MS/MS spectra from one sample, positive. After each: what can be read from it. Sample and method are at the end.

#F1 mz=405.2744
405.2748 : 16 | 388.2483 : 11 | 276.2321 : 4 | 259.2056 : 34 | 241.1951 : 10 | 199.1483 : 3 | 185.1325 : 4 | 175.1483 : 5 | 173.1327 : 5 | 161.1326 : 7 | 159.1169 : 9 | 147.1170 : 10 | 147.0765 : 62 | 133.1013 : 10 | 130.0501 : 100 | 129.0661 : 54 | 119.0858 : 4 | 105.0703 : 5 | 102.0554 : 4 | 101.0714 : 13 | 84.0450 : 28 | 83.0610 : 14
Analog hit: FA 20:4 amide of glutamine | [M+H]+ | delta -28.0313 | -C2H4. Likely C23H36N2O4, observed as [M+H]+. Likely change: C2H4 fewer (chain two carbons shorter). The link is tentative. RT = 725 s.
Peaks: m/z 83.0610 C4H7N2+ | m/z 84.0450 C4H6NO+ | m/z 101.0714 C4H9N2O+ | m/z 102.0554 C4H8NO2+ | m/z 105.0703 C8H9+ | m/z 119.0858 C9H11+ | m/z 129.0661 C5H9N2O2+ | m/z 130.0501 C5H8NO3+ | m/z 133.1013 C10H13+ | m/z 147.0765 C5H11N2O3+ | m/z 147.1170 C11H15+ | m/z 159.1169 C12H15+ | m/z 161.1326 C12H17+ | m/z 173.1327 C13H17+ | m/z 175.1483 C13H19+ | m/z 185.1325 C14H17+ | m/z 199.1483 C15H19+ | m/z 241.1951 C18H25+ loss of C5H12N2O4 | m/z 259.2056 C18H27O+ loss of C5H10N2O3 | m/z 405.2748 C23H37N2O4+ precursor

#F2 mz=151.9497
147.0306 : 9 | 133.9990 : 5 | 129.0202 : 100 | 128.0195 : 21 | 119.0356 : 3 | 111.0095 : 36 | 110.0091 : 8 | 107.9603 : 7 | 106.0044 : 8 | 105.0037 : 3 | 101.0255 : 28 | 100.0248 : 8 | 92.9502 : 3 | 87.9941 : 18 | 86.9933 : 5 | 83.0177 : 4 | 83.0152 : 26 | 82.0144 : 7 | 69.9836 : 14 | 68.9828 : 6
No confident match or formula. RT = 164 s

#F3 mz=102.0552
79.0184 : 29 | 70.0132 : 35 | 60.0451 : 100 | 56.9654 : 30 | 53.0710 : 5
Composition C4H8NO2+; not identified further. Confidence 0.99. RT = 754 s.
Peaks: m/z 60.0451 C2H6NO+ loss of C2H2O

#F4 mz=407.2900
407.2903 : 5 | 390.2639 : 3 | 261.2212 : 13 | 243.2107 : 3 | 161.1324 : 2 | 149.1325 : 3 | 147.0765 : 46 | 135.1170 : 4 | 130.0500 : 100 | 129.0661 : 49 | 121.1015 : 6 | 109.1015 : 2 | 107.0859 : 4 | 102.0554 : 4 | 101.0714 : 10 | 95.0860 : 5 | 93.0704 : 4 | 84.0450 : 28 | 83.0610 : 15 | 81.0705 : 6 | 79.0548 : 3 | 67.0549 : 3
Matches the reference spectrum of FA 18:3 amide of glutamine: C23H38N2O4, ion [M+H]+. RT = 744 s.
Peaks: m/z 79.0548 C6H7+ | m/z 81.0705 C6H9+ | m/z 83.0610 C4H7N2+ | m/z 84.0450 C4H6NO+ | m/z 93.0704 C7H9+ | m/z 95.0860 C7H11+ | m/z 101.0714 C4H9N2O+ | m/z 102.0554 C4H8NO2+ | m/z 107.0859 C8H11+ | m/z 109.1015 C8H13+ | m/z 121.1015 C9H13+ | m/z 129.0661 C5H9N2O2+ | m/z 130.0500 C5H8NO3+ | m/z 135.1170 C10H15+ | m/z 147.0765 C5H11N2O3+ | m/z 149.1325 C11H17+ | m/z 243.2107 C18H27+ loss of C5H12N2O4 | m/z 261.2212 C18H29O+ loss of C5H10N2O3 | m/z 407.2903 C23H39N2O4+ precursor

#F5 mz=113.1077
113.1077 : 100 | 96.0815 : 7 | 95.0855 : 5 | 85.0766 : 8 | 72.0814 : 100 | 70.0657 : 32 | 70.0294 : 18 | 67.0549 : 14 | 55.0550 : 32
Composition C6H13N2+; not identified further. Confidence 1.00. RT = 254 s.
Peaks: m/z 55.0550 C4H7+ loss of C2H6N2 | m/z 67.0549 C5H7+ loss of CH6N2 | m/z 70.0657 C4H8N+ loss of C2H5N | m/z 72.0814 C4H10N+ loss of C2H3N | m/z 85.0766 C4H9N2+ loss of C2H4 | m/z 96.0815 C6H10N+ loss of NH3 | m/z 113.1077 C6H13N2+ precursor

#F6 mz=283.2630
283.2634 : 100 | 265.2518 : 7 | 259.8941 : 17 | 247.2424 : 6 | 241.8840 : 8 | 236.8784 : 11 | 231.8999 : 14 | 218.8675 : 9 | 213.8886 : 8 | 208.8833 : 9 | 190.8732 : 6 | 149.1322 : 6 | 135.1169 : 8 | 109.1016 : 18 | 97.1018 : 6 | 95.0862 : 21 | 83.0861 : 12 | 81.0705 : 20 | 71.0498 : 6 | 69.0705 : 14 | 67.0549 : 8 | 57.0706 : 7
Composition C18H35O2+; not identified further. Confidence 1.00. RT = 144 s.
Peaks: m/z 57.0706 C4H9+ | m/z 67.0549 C5H7+ | m/z 69.0705 C5H9+ | m/z 71.0498 C4H7O+ | m/z 81.0705 C6H9+ | m/z 83.0861 C6H11+ | m/z 95.0862 C7H11+ loss of C11H24O2 | m/z 97.1018 C7H13+ loss of C11H22O2 | m/z 109.1016 C8H13+ loss of C10H22O2 | m/z 135.1169 C10H15+ loss of C8H20O2 | m/z 149.1322 C11H17+ loss of C7H18O2 | m/z 247.2424 C18H31+ loss of 2 H2O | m/z 283.2634 C18H35O2+ precursor

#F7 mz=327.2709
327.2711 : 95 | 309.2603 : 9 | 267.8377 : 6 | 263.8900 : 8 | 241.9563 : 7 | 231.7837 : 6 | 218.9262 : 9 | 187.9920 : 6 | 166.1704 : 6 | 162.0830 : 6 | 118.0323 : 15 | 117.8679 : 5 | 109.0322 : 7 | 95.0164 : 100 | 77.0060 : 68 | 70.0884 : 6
Unassigned. RT = 830 s

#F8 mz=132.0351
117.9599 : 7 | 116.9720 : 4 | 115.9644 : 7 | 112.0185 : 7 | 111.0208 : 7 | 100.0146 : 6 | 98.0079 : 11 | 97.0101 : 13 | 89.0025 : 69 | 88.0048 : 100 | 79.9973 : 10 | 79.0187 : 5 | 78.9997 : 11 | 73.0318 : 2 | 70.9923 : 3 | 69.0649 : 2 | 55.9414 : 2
No annotation. RT = 771 s

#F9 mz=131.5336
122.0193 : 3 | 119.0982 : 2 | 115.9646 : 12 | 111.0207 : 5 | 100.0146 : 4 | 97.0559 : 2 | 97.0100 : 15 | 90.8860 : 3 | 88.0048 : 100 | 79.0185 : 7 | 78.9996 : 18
No annotation. RT = 636 s

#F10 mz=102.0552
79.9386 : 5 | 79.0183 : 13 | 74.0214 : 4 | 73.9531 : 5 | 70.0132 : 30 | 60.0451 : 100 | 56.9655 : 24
Composition C4H8NO2+; not identified further. Confidence 0.99. RT = 793 s.
Peaks: m/z 60.0451 C2H6NO+ loss of C2H2O

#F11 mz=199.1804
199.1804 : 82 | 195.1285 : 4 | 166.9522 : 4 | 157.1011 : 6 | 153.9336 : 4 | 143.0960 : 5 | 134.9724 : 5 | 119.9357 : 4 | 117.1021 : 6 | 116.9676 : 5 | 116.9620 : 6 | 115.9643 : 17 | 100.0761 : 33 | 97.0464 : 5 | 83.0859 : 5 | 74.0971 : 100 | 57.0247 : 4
C11H23N2O+; most likely C11H22N2O as [M+H]+. No structure assigned. Class: Organic carbonic acids and derivatives. Confidence 0.90. RT = 828 s.
Possible structures for C11H22N2O [M+H]+ (probability): 3-cyclohexyl-1,1-diethylurea, CCN(CC)C(=O)NC1CCCCC1 (19%) | none of these (81%)
Peaks: m/z 74.0971 C4H12N+ loss of C7H11NO | m/z 83.0859 C6H11+ loss of C5H12N2O | m/z 100.0761 C5H10NO+ loss of C6H13N | m/z 117.1021 C5H13N2O+ loss of C6H10 | m/z 199.1804 C11H23N2O+ precursor

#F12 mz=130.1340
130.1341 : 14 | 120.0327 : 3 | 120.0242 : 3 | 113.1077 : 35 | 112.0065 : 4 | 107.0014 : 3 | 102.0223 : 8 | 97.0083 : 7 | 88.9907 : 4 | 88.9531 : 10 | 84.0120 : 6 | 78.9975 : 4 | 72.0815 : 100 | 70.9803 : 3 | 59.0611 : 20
C6H16N3+; most likely C6H15N3 as [M+H]+. No structure assigned. Confidence 0.98. RT = 166 s.
Peaks: m/z 59.0611 C2H7N2+ loss of C4H9N | m/z 72.0815 C4H10N+ loss of C2H6N2 | m/z 113.1077 C6H13N2+ loss of NH3 | m/z 130.1341 C6H16N3+ precursor

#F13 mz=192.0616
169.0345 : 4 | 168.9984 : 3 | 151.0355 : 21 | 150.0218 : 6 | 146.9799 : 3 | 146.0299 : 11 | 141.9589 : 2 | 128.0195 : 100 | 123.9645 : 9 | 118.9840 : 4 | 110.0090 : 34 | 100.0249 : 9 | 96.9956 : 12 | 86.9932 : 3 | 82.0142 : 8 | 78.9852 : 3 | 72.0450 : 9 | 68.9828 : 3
No annotation. RT = 854 s

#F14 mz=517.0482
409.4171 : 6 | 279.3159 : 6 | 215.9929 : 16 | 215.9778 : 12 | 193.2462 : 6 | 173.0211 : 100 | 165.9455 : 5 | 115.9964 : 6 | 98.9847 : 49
Unknown. RT = 239 s

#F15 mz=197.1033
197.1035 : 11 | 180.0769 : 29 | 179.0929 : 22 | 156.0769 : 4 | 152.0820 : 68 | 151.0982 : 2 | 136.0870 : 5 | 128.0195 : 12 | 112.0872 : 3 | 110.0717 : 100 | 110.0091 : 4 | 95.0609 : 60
C8H13N4O2+; most likely C8H12N4O2 as [M+H]+. No structure assigned. Confidence 0.76. RT = 167 s.
Possible structures for C8H12N4O2 [M+H]+ (probability): N-acetyl-2-amino-3-(1H-imidazol-5-yl)propanamide, CC(=O)NC(=O)C(N)Cc1cnc[nH]1 (30%) | 2-acetamido-3-(1H-imidazol-5-yl)propanamide, CC(=O)NC(Cc1cnc[nH]1)C(N)=O (30%) | CC(=N)NC(Cc1cnc[nH]1)C(=O)O (in silico) (3%) | none of these (37%)
Peaks: m/z 95.0609 C5H7N2+ loss of C3H6N2O2 | m/z 110.0717 C5H8N3+ loss of C3H5NO2 | m/z 136.0870 C7H10N3+ loss of CH3NO2 | m/z 152.0820 C7H10N3O+ loss of CH3NO | m/z 179.0929 C8H11N4O+ loss of H2O | m/z 180.0769 C8H10N3O2+ loss of NH3 | m/z 197.1035 C8H13N4O2+ precursor

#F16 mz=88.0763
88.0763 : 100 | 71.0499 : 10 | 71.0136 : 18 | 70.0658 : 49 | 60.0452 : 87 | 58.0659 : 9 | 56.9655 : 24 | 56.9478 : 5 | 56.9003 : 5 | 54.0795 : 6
C4H10NO+; most likely C4H9NO as [M+H]+. No structure assigned. Confidence 0.91. RT = 43 s.
Possible structures for C4H9NO [M+H]+ (probability): N-ethylacetamide, CCNC(C)=O (43%) | 3-methylazetidin-2-ol, CC1CNC1O (6%) | 1-methylazetidin-2-ol, CN1CCC1O (6%) | 2-methylazetidin-2-ol, CC1(O)CCN1 (4%) | none of these (41%)
Peaks: m/z 58.0659 C3H8N+ loss of CH2O | m/z 60.0452 C2H6NO+ loss of C2H4 | m/z 70.0658 C4H8N+ loss of H2O | m/z 71.0499 C4H7O+ loss of NH3 | m/z 88.0763 C4H10NO+ precursor

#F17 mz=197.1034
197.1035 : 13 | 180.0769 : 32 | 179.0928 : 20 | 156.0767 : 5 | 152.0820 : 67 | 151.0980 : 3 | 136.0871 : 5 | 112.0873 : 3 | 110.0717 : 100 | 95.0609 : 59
C8H13N4O2+; most likely C8H12N4O2 as [M+H]+. No structure assigned. Class: Carboxylic acids and derivatives. Confidence 0.76. RT = 187 s.
Possible structures for C8H12N4O2 [M+H]+ (probability): N-acetyl-2-amino-3-(1H-imidazol-5-yl)propanamide, CC(=O)NC(=O)C(N)Cc1cnc[nH]1 (30%) | 2-acetamido-3-(1H-imidazol-5-yl)propanamide, CC(=O)NC(Cc1cnc[nH]1)C(N)=O (30%) | CC(=N)NC(Cc1cnc[nH]1)C(=O)O (in silico) (3%) | none of these (37%)
Peaks: m/z 95.0609 C5H7N2+ loss of C3H6N2O2 | m/z 110.0717 C5H8N3+ loss of C3H5NO2 | m/z 136.0871 C7H10N3+ loss of CH3NO2 | m/z 152.0820 C7H10N3O+ loss of CH3NO | m/z 156.0767 C6H10N3O2+ loss of C2H3N | m/z 179.0928 C8H11N4O+ loss of H2O | m/z 180.0769 C8H10N3O2+ loss of NH3 | m/z 197.1035 C8H13N4O2+ precursor

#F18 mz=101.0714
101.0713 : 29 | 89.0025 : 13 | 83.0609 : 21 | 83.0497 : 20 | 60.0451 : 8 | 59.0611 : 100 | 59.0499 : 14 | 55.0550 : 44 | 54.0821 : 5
C4H9N2O+; most likely C4H8N2O as [M+H]+. No structure assigned. Confidence 0.97. RT = 61 s.
Possible structures for C4H8N2O [M+H]+ (probability): N'-ethenylacetohydrazide, C=CNNC(C)=O (11%) | none of these (89%)
Peaks: m/z 59.0499 C3H7O+ loss of CH2N2 | m/z 59.0611 C2H7N2+ loss of C2H2O | m/z 60.0451 C2H6NO+ loss of C2H3N | m/z 83.0609 C4H7N2+ loss of H2O | m/z 101.0713 C4H9N2O+ precursor

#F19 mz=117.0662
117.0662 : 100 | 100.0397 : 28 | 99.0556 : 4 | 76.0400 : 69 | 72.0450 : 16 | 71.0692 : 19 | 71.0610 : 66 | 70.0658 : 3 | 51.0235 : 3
Composition C4H9N2O2+; not identified further. Confidence 1.00. RT = 204 s.
Peaks: m/z 71.0610 C3H7N2+ loss of CH2O2 | m/z 72.0450 C3H6NO+ loss of CH3NO | m/z 76.0400 C2H6NO2+ loss of C2H3N | m/z 99.0556 C4H7N2O+ loss of H2O | m/z 100.0397 C4H6NO2+ loss of NH3 | m/z 117.0662 C4H9N2O2+ precursor

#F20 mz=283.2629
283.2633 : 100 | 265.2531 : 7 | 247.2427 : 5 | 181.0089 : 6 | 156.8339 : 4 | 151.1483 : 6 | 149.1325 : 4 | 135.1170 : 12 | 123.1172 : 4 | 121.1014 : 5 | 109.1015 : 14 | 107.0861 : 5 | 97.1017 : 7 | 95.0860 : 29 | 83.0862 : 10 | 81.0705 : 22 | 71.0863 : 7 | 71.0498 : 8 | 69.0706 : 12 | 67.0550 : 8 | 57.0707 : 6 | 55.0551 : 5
C18H35O2+; most likely C18H34O2 as [M+H]+. No structure assigned. Confidence 0.78. RT = 280 s.
Peaks: m/z 55.0551 C4H7+ | m/z 57.0707 C4H9+ | m/z 67.0550 C5H7+ | m/z 69.0706 C5H9+ | m/z 71.0498 C4H7O+ | m/z 71.0863 C5H11+ | m/z 81.0705 C6H9+ | m/z 83.0862 C6H11+ | m/z 95.0860 C7H11+ loss of C11H24O2 | m/z 97.1017 C7H13+ loss of C11H22O2 | m/z 107.0861 C8H11+ loss of C10H24O2 | m/z 109.1015 C8H13+ loss of C10H22O2 | m/z 121.1014 C9H13+ loss of C9H22O2 | m/z 123.1172 C9H15+ loss of C9H20O2 | m/z 135.1170 C10H15+ loss of C8H20O2 | m/z 149.1325 C11H17+ loss of C7H18O2 | m/z 151.1483 C11H19+ loss of C7H16O2 | m/z 247.2427 C18H31+ loss of 2 H2O | m/z 265.2531 C18H33O+ loss of H2O | m/z 283.2633 C18H35O2+ precursor

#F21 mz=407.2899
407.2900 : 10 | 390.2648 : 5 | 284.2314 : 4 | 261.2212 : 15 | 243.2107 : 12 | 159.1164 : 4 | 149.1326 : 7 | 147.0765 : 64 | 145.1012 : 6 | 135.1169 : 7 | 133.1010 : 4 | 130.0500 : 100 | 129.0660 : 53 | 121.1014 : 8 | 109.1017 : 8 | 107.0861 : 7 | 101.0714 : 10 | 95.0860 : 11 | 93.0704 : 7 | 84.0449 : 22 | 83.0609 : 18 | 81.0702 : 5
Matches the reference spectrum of FA 18:3 amide of glutamine: C23H38N2O4, ion [M+H]+. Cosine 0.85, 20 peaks. RT = 764 s.
Peaks: m/z 81.0702 C6H9+ | m/z 83.0609 C4H7N2+ | m/z 84.0449 C4H6NO+ | m/z 93.0704 C7H9+ | m/z 95.0860 C7H11+ | m/z 101.0714 C4H9N2O+ | m/z 107.0861 C8H11+ | m/z 109.1017 C8H13+ | m/z 121.1014 C9H13+ | m/z 129.0660 C5H9N2O2+ | m/z 130.0500 C5H8NO3+ | m/z 133.1010 C10H13+ | m/z 135.1169 C10H15+ | m/z 145.1012 C11H13+ | m/z 147.0765 C5H11N2O3+ | m/z 149.1326 C11H17+ | m/z 159.1164 C12H15+ | m/z 243.2107 C18H27+ loss of C5H12N2O4 | m/z 261.2212 C18H29O+ loss of C5H10N2O3 | m/z 407.2900 C23H39N2O4+ precursor

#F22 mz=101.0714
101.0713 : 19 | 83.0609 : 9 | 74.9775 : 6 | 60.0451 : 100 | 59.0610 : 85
Composition C4H9N2O+; not identified further. Confidence 0.95. RT = 403 s.
Peaks: m/z 59.0610 C2H7N2+ loss of C2H2O | m/z 60.0451 C2H6NO+ loss of C2H3N | m/z 83.0609 C4H7N2+ loss of H2O | m/z 101.0713 C4H9N2O+ precursor

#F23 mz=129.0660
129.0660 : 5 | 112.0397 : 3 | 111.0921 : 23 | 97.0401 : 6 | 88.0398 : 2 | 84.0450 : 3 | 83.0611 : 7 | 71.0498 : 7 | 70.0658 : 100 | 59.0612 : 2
Composition C5H9N2O2+; not identified further. Confidence 0.99. RT = 198 s.
Peaks: m/z 70.0658 C4H8N+ loss of CHNO2 | m/z 71.0498 C4H7O+ loss of CH2N2O | m/z 83.0611 C4H7N2+ loss of CH2O2 | m/z 97.0401 C4H5N2O+ loss of CH4O | m/z 129.0660 C5H9N2O2+ precursor

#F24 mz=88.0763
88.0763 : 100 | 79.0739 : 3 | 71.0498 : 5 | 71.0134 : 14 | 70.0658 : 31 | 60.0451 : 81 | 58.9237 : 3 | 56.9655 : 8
C4H10NO+; most likely C4H9NO as [M+H]+. No structure assigned. Confidence 0.91. RT = 11 s.
Possible structures for C4H9NO [M+H]+ (probability): N-ethylacetamide, CCNC(C)=O (43%) | 3-methylazetidin-2-ol, CC1CNC1O (6%) | 1-methylazetidin-2-ol, CN1CCC1O (6%) | 2-methylazetidin-2-ol, CC1(O)CCN1 (4%) | none of these (41%)
Peaks: m/z 60.0451 C2H6NO+ loss of C2H4 | m/z 70.0658 C4H8N+ loss of H2O | m/z 71.0498 C4H7O+ loss of NH3 | m/z 88.0763 C4H10NO+ precursor

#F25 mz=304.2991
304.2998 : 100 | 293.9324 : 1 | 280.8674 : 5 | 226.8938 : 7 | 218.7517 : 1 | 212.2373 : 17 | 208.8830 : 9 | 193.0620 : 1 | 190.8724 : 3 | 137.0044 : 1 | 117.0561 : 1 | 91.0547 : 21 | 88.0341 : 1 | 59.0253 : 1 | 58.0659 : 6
Benzododecinium, CCCCCCCCCCCC[N+](C)(C)Cc1ccccc1 or a close isomer (C21H38N, [M]+). Confidence 0.98. RT = 701 s.
Possible structures for C21H38N [M]+ (probability): Benzododecinium, CCCCCCCCCCCC[N+](C)(C)Cc1ccccc1 (98%) | none of these (2%)
Peaks: m/z 58.0659 C3H8N+ | m/z 91.0547 C7H7+ | m/z 212.2373 C14H30N+ loss of C7H8 | m/z 304.2998 C21H38N+ precursor

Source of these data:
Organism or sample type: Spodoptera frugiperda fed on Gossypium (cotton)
Mass spectrometer: Q Exactive
Preparation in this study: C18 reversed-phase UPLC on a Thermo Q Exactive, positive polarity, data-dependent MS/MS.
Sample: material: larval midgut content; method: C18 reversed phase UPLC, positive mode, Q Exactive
Project: Massive Cotton pos gutcontent faeces
